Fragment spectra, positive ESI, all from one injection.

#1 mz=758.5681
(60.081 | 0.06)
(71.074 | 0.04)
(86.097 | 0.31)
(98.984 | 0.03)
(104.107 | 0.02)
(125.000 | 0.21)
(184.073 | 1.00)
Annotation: Lipid: PC 34:2 (C42H80NO8P, [M+H]+). It comes off at 507 s.
Peaks: 60.081 C3H10N+; 86.097 C5H12N+; 125.000 C2H6O4P+; 184.073 C5H15NO4P+

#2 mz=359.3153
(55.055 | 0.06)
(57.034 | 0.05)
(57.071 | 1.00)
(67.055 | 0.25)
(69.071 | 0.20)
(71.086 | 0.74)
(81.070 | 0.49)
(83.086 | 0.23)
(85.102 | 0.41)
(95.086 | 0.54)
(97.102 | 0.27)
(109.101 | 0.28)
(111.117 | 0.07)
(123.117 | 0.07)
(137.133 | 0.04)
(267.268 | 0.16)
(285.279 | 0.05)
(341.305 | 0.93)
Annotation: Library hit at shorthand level: MG 18:0 | C21H42O4 | [M+H]+. Belongs to monoacylglycerol. It comes off at 512 s.
Peaks: 55.055 C4H7+; 57.034 C3H5O+; 57.071 C4H9+; 67.055 C5H7+; 69.071 C5H9+; 71.086 C5H11+; 81.070 C6H9+; 83.086 C6H11+; 85.102 C6H13+; 95.086 C7H11+; 97.102 C7H13+; 109.101 C8H13+; 111.117 C8H15+; 123.117 C9H15+; 137.133 C10H17+; 267.268 C18H35O+; 285.279 C18H37O2+; 341.305 C21H41O3+

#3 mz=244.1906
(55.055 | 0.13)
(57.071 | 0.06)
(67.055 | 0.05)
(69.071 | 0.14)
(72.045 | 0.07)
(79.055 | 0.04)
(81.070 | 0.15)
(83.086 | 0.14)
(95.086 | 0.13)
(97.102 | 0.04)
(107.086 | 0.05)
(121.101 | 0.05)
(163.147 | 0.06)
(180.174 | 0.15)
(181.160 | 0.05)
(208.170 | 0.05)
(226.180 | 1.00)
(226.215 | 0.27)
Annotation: Likely formula C13H25NO3 ([M+H]+, ion C13H26NO3+). It comes off at 505 s.
Chance of each structure for C13H25NO3 [M+H]+: CN(C)C(=O)CCCCCCCCCC(=O)O (in silico): 0.09; N-Undecanoylglycine, CCCCCCCCCCC(=O)NCC(=O)O: 0.04; 12-formamidododecanoic acid, O=CNCCCCCCCCCCCC(=O)O: 0.04; 12-(methylamino)-12-oxododecanoic acid, CNC(=O)CCCCCCCCCCC(=O)O: 0.03; not listed: 0.80
Peaks: 55.055 C4H7+; 57.071 C4H9+; 67.055 C5H7+; 69.071 C5H9+; 72.045 C3H6NO+; 79.055 C6H7+; 81.070 C6H9+; 83.086 C6H11+; 95.086 C7H11+; 107.086 C8H11+; 121.101 C9H13+; 180.174 C12H22N+; 181.160 C12H21O+; 208.170 C13H22NO+; 226.180 C13H24NO2+

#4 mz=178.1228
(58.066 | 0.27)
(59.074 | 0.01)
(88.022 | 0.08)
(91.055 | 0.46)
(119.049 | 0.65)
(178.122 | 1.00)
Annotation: The ion is C11H16NO+. Likely class: Benzene and substituted derivatives. It comes off at 501 s.
Chance of each structure for C11H16NO [M]+: (3-formylphenyl)methyl-trimethylazanium, C[N+](C)(C)Cc1cccc(C=O)c1: 0.34; (2-formylphenyl)methyl-trimethylazanium, C[N+](C)(C)Cc1ccccc1C=O: 0.27; trimethyl(phenacyl)azanium, C[N+](C)(C)CC(=O)c1ccccc1: 0.16; (4-formylphenyl)methyl-trimethylazanium, C[N+](C)(C)Cc1ccc(C=O)cc1: 0.04; not listed: 0.19
Peaks: 58.066 C3H8N+; 91.055 C7H7+; 119.049 C8H7O+; 178.122 precursor

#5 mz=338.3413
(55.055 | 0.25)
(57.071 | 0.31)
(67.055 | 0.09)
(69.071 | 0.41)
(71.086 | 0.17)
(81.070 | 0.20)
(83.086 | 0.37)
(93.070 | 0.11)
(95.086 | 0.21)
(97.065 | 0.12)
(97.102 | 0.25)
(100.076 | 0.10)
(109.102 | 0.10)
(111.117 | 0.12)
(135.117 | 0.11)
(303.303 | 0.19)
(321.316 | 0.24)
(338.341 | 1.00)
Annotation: Lipid FA 22:1 amide (C22H43NO, [M+H]+), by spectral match. (fatty acid amide). It comes off at 514 s.
Peaks: 55.055 C4H7+; 57.071 C4H9+; 67.055 C5H7+; 69.071 C5H9+; 71.086 C5H11+; 81.070 C6H9+; 83.086 C6H11+; 93.070 C7H9+; 95.086 C7H11+; 97.065 C6H9O+; 97.102 C7H13+; 100.076 C5H10NO+; 109.102 C8H13+; 111.117 C8H15+; 135.117 C10H15+; 321.316 C22H41O+; 338.341 precursor

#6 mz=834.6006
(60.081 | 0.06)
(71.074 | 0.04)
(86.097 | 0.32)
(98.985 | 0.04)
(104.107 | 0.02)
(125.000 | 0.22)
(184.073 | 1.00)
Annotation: [M+H]+ of PC 40:6, C48H84NO8P (rule-based lipid annotation). Only the total of carbons and double bonds is known. It comes off at 499 s.
Peaks: 60.081 C3H10N+; 86.097 C5H12N+; 125.000 C2H6O4P+; 184.073 C5H15NO4P+

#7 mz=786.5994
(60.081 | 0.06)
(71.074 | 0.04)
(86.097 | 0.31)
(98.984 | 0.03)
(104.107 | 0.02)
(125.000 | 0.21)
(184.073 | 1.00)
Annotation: phosphatidylcholine; PC 36:2; C44H84NO8P; [M+H]+. Only the total of carbons and double bonds is known. It comes off at 512 s.
Peaks: 60.081 C3H10N+; 86.097 C5H12N+; 125.000 C2H6O4P+; 184.073 C5H15NO4P+

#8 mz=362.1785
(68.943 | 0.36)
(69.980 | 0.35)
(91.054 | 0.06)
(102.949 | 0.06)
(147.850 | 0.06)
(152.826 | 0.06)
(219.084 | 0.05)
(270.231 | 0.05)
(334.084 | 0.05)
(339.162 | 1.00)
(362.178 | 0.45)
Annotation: Unassigned. It comes off at 508 s.

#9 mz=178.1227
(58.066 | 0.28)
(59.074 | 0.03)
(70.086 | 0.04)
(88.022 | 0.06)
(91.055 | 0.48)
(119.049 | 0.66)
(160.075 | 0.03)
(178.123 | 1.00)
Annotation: The ion is C11H16NO+. It comes off at 511 s.
Chance of each structure for C11H16NO [M]+: (3-formylphenyl)methyl-trimethylazanium, C[N+](C)(C)Cc1cccc(C=O)c1: 0.34; (2-formylphenyl)methyl-trimethylazanium, C[N+](C)(C)Cc1ccccc1C=O: 0.27; trimethyl(phenacyl)azanium, C[N+](C)(C)CC(=O)c1ccccc1: 0.16; (4-formylphenyl)methyl-trimethylazanium, C[N+](C)(C)Cc1ccc(C=O)cc1: 0.04; not listed: 0.19
Peaks: 58.066 C3H8N+; 91.055 C7H7+; 119.049 C8H7O+; 178.123 precursor

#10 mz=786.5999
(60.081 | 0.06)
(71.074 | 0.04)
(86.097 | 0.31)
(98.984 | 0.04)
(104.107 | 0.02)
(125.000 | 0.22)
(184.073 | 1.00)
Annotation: Lipid: PC 36:2 (C44H84NO8P, [M+H]+). Only the total of carbons and double bonds is known. It comes off at 501 s.
Peaks: 60.081 C3H10N+; 86.097 C5H12N+; 125.000 C2H6O4P+; 184.073 C5H15NO4P+

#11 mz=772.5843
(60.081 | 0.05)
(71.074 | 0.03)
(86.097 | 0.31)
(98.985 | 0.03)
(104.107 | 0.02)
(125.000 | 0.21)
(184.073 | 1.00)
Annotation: The ion is C43H83NO8P+. Likely class: Glycerophospholipids. It comes off at 502 s.
Peaks: 60.081 C3H10N+; 86.097 C5H12N+; 125.000 C2H6O4P+; 184.073 C5H15NO4P+

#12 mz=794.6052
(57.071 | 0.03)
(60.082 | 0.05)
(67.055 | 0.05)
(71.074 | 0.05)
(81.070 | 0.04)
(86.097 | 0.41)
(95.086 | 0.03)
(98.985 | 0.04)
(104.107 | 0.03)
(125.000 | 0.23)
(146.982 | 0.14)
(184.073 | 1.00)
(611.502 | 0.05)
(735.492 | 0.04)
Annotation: [M+H]+ of PC O-38:5, C46H84NO7P. It comes off at 514 s.
Peaks: 60.082 C3H10N+; 67.055 C5H7+; 86.097 C5H12N+; 125.000 C2H6O4P+; 184.073 C5H15NO4P+; 611.502 C33H72O7P+

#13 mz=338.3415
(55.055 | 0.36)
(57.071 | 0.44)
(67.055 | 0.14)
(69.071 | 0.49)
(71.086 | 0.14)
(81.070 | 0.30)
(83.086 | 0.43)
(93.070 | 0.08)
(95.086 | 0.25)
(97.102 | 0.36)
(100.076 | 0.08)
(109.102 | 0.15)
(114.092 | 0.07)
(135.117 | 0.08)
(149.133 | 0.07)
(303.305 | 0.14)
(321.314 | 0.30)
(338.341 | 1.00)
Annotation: [M+H]+ of FA 22:1 amide, C22H43NO; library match, given at the level the spectrum supports. Double-bond position and branching are not determined. Class: fatty acid amide. It comes off at 503 s.
Peaks: 55.055 C4H7+; 57.071 C4H9+; 67.055 C5H7+; 69.071 C5H9+; 71.086 C5H11+; 81.070 C6H9+; 83.086 C6H11+; 93.070 C7H9+; 95.086 C7H11+; 97.102 C7H13+; 100.076 C5H10NO+; 109.102 C8H13+; 114.092 C6H12NO+; 135.117 C10H15+; 149.133 C11H17+; 303.305 C22H39+; 338.341 precursor

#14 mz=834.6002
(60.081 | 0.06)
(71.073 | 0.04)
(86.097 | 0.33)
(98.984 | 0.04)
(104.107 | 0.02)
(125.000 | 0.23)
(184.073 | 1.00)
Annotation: phosphatidylcholine; PC 40:6; C48H84NO8P; [M+H]+. It comes off at 510 s.
Peaks: 60.081 C3H10N+; 86.097 C5H12N+; 98.984 H4O4P+; 125.000 C2H6O4P+; 184.073 C5H15NO4P+

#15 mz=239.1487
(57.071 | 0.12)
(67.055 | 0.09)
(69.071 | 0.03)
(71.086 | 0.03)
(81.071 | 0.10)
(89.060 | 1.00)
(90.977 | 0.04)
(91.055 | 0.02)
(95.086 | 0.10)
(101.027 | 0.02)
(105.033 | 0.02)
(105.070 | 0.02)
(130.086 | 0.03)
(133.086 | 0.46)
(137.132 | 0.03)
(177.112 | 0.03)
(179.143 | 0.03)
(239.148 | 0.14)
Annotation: The ion is C10H23O6+. Likely class: Organooxygen compounds. It comes off at 497 s.
Peaks: 57.071 C4H9+; 67.055 C5H7+; 81.071 C6H9+; 89.060 C4H9O2+; 95.086 C7H11+; 133.086 C6H13O3+; 239.148 precursor

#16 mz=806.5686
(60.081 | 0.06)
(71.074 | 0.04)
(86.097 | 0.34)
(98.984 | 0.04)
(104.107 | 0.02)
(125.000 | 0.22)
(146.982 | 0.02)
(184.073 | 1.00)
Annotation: [M+H]+ of PC 38:6, C46H80NO8P. It comes off at 496 s.
Peaks: 60.081 C3H10N+; 86.097 C5H12N+; 125.000 C2H6O4P+; 184.073 C5H15NO4P+

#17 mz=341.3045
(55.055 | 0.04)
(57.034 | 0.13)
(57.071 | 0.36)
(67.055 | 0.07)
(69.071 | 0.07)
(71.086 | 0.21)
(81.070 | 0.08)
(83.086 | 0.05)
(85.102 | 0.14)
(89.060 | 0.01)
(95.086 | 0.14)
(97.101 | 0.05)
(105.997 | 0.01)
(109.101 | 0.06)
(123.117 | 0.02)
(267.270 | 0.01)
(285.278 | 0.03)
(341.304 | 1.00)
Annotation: The ion is C21H41O3+. Likely class: Glycerolipids. It comes off at 512 s.
Peaks: 55.055 C4H7+; 57.034 C3H5O+; 57.071 C4H9+; 67.055 C5H7+; 69.071 C5H9+; 71.086 C5H11+; 81.070 C6H9+; 83.086 C6H11+; 85.102 C6H13+; 95.086 C7H11+; 97.101 C7H13+; 109.101 C8H13+; 123.117 C9H15+; 341.304 precursor

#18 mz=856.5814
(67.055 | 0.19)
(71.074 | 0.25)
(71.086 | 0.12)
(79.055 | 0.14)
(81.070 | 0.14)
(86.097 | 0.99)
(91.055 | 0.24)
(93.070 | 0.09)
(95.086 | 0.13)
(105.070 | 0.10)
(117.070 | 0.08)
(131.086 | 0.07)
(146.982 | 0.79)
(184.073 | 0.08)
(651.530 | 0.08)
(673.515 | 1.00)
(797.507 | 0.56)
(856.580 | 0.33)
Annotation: Likely formula C48H84NO8P ([M+Na]+, ion C48H84NNaO8P+). Likely class: Glycerophospholipids. It comes off at 505 s.
Peaks: 67.055 C5H7+; 71.086 C5H11+; 79.055 C6H7+; 81.070 C6H9+; 86.097 C5H12N+; 91.055 C7H7+; 93.070 C7H9+; 95.086 C7H11+; 105.070 C8H9+; 117.070 C9H9+; 131.086 C10H11+; 146.982 C2H5NaO4P+; 856.580 precursor

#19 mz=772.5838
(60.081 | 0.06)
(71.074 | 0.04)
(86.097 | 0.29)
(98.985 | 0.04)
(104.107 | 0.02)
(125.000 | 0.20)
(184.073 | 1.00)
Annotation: The ion is C43H83NO8P+. Likely class: Glycerophospholipids. It comes off at 513 s.
Peaks: 60.081 C3H10N+; 86.097 C5H12N+; 125.000 C2H6O4P+; 184.073 C5H15NO4P+

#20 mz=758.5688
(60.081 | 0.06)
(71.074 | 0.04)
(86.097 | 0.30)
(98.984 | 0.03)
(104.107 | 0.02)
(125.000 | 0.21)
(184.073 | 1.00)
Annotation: PC 34:2, C42H80NO8P, [M+H]+; phosphatidylcholine by its class-specific fragments. It comes off at 497 s.
Peaks: 60.081 C3H10N+; 86.097 C5H12N+; 125.000 C2H6O4P+; 184.073 C5H15NO4P+

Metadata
MS platform: Q Exactive
Run type: pooled QC
Method: polar C18, positive mode, Q Exactive
Project: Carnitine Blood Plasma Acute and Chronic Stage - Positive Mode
